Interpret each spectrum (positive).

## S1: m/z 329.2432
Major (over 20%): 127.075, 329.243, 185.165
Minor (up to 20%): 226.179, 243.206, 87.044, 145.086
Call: Best ion formula, uncertain: C17H33N2O4+. Elutes at 182 s.
Assigned peaks: 329.243 C17H33N2O4+ (precursor) | 243.206 C13H27N2O2+ loss of C4H6O2 | 226.179 C13H24NO2+ | 185.165 C10H21N2O+ | 127.075 C7H11O2+ | 87.044 C4H7O2+

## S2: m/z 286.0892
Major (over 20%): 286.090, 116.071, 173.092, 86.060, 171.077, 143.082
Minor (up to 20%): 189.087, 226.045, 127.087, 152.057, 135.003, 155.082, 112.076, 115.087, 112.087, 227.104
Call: Composition C10H17NNaO7+; not identified further. Another ion of the same compound would help confirm this. Elutes at 23 s.
Assigned peaks: 286.090 C10H17NNaO7+ (precursor) | 116.071 C5H10NO2+ | 112.076 C6H10NO+ | 86.060 C4H8NO+

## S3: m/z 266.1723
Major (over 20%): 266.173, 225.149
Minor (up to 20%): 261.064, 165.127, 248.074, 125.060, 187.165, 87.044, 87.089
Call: Ion C13H25NNaO3+, likely [M+Na]+ of C13H25NO3; structure open. Another ion of the same compound would help confirm this. Elutes at 206 s.
Assigned peaks: 266.173 C13H25NNaO3+ (precursor) | 225.149 C13H21O3+ loss of H4NNa | 165.127 C11H17O+ | 125.060 C7H9O2+ | 87.044 C4H7O2+

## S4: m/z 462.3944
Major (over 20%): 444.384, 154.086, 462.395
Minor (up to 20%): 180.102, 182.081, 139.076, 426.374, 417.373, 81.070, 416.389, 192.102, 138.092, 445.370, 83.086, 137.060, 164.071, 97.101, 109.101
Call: Composition C29H52NO3+; not identified further. Elutes at 439 s.
Assigned peaks: 462.395 C29H52NO3+ (precursor) | 445.370 C29H49O3+ loss of NH3 | 444.384 C29H50NO2+ loss of H2O | 426.374 C29H48NO+ loss of 2 H2O | 417.373 C28H49O2+ loss of CH3NO | 416.389 C28H50NO+ loss of CH2O2 | 192.102 C11H14NO2+ | 182.081 C9H12NO3+ | 180.102 C10H14NO2+ | 164.071 C9H10NO2+ | 154.086 C8H12NO2+ | 139.076 C8H11O2+ | 138.092 C8H12NO+ | 137.060 C8H9O2+ | 83.086 C6H11+ | 81.070 C6H9+

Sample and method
Organism: Homo sapiens
Acquired on: Q Exactive
Sample: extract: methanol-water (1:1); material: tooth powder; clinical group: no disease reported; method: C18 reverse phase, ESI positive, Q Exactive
Dataset: phase2 1000 teeth
